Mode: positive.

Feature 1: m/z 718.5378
62.9276:10 91.0527:8 95.0912:10 109.1035:10 135.0278:10 137.1366:11 184.0729:14 203.1322:8 215.1633:9[C12H23O3+] 239.2422:12 266.2677:8 313.2679:11 491.2628:9 577.5218:100[C37H69O4+ (loss of C2H8NO4P)] 577.7485:8 578.5270:31 579.5284:14 716.5464:13
-> The ion is C39H77NO8P+. Class: Glycerophospholipids. RT 11.1 min.

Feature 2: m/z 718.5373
97.0992:11 123.1199:10 184.0737:49 247.2396:12 265.2486:10 282.2715:11 286.0144:9 299.8916:10 308.2919:13 313.2728:20[C19H37O3+] 339.1329:10 393.2410:10 447.1389:12 546.0571:11 574.5076:11 577.5168:100[C37H69O4+ (loss of C2H8NO4P)] 578.5167:29[C36H68NO4+ (loss of C3H9O4P)] 579.5273:17
-> The ion is C39H77NO8P+. Class: Glycerophospholipids. RT 13.3 min.

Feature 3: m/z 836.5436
95.0913:8 96.0805:8[C6H10N+] 109.0635:7 120.0821:7 133.1014:8[C10H13+] 137.1334:7[C10H17+] 173.1419:9 184.0761:11 267.2844:7 341.3012:10 385.2728:10 398.2655:17[C18H41NO6P+] 422.2670:10 448.2294:9 651.5300:100 652.5408:31[C39H75NO4P+ (loss of C7H4O6)] 653.5405:16 721.0239:7
-> phosphatidylserine; PS 40:6; C46H78NO10P; [M+H]+. RT 5.8 min.

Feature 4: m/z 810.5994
69.0557:5 86.0990:4 97.0805:5 162.1653:5 184.0743:100 185.0763:10 203.1799:8[C15H23+] 252.2748:5 259.1660:4 262.2497:4 264.2694:13[C18H34N+] 282.2859:4 627.5358:6[C41H71O4+ (loss of C5H14NO4P)] 630.6192:8[C42H80NO2+ (loss of C4H5O6P)] 631.6212:5 750.4957:5 792.6710:5 810.5933:8[C46H85NO8P+ precursor]
-> phosphatidylcholine; PC 38:4; C46H84NO8P; [M+H]+. Sum composition; the individual chains are not resolved. RT 7.3 min.

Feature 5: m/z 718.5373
109.0985:13 115.0749:12[C6H11O2+] 127.1132:13 137.1330:13[C10H17+] 184.0750:55 184.1063:17 185.0778:23 193.1267:16 212.0037:13 265.2469:18 308.3046:13 309.3141:16[C21H41O+] 329.1947:14 495.2662:15 577.5162:100[C37H69O4+ (loss of C2H8NO4P)] 578.5306:72[C33H73NO4P+ (loss of C6H4O4)] 579.1147:13 663.4407:14
-> The ion is C39H77NO8P+. Class: Glycerophospholipids. RT 9.7 min.

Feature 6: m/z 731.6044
118.9887:9[C3H4O3P+] 152.1367:8 184.0740:100 185.0770:11 188.1455:8 243.1365:9 268.1293:8[C10H23NO5P+] 273.2640:11 316.0067:11 348.0574:9 402.2724:9 422.8996:10 496.3421:12 580.8482:8 627.6412:8[C39H83N2O3+ (loss of C2HO3P)] 647.0217:10 648.9574:10 731.6023:8[C41H84N2O6P+ precursor]
-> Lipid: SM 36:1;O2 (C41H83N2O6P, [M+H]+). RT 5.6 min.

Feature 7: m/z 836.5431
79.0556:12 95.0910:12 133.1033:13 146.0638:13 163.1059:12 181.1201:12 185.0795:13 225.1866:12 230.1535:13[C15H20NO+] 398.2636:18 577.9528:11 583.0535:15 646.9752:12 651.5345:100 652.5352:21 653.5348:25[C39H73O7+ (loss of C7H6NO3P)] 730.3664:13 777.0485:12
-> phosphatidylserine; PS 40:6; C46H78NO10P; [M+H]+. RT 5.6 min.

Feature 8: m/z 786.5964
106.0717:14 110.0682:12 135.1268:11 159.9604:12 184.0425:10 184.0740:100 184.1288:14 286.1589:13[C21H20N+] 334.9543:10 341.2961:11 343.0391:11 476.2700:10 592.3784:10 605.5526:15 631.2564:10 712.2385:11 725.4966:15 786.6025:14[C44H85NO8P+ precursor]
-> PC 36:2, C44H84NO8P, [M+H]+; phosphatidylcholine by its class-specific fragments. Sum composition; the individual chains are not resolved. RT 6.8 min.

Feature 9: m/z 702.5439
83.0881:9 153.1300:11 155.0080:12 265.2544:16 266.2803:13 279.2701:15 311.2558:22 313.2736:46[C19H37O3+] 314.2737:18 339.2914:100 340.2959:21 364.2595:24[C18H39NO4P+] 390.2755:12[C20H41NO4P+] 391.2757:9 420.2831:10 561.5269:16[C37H69O3+ (loss of C2H8NO4P)] 592.4186:10 699.4998:9
-> The ion is C39H77NO7P+. Class: Glycerophospholipids. RT 13.2 min.

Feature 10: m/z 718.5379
97.1060:10 107.0856:10[C8H11+] 109.1024:9 123.1178:10[C9H15+] 135.1177:15[C10H15+] 184.0684:16 184.0923:11 237.2187:9 239.2381:19[C16H31O+] 263.1432:9[C19H19O+] 265.2952:10 270.6972:10 308.2890:12 373.1525:9 577.5203:100[C37H69O4+ (loss of C2H8NO4P)] 577.6117:9 578.5269:67[C33H73NO4P+ (loss of C6H4O4)] 579.5273:23
-> The ion is C39H77NO8P+. Class: Glycerophospholipids. RT 8.1 min.

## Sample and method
Species: Mus musculus
Acquired on: maXis
Preparation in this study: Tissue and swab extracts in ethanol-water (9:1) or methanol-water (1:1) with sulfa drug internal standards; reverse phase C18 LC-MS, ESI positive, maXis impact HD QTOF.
Health: healthy
Sex: female
Extract: methanol-water (1:1)
Genotype: specific pathogen free
Method: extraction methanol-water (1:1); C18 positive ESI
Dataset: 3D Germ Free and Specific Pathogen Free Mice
Keywords: mouse
Accession: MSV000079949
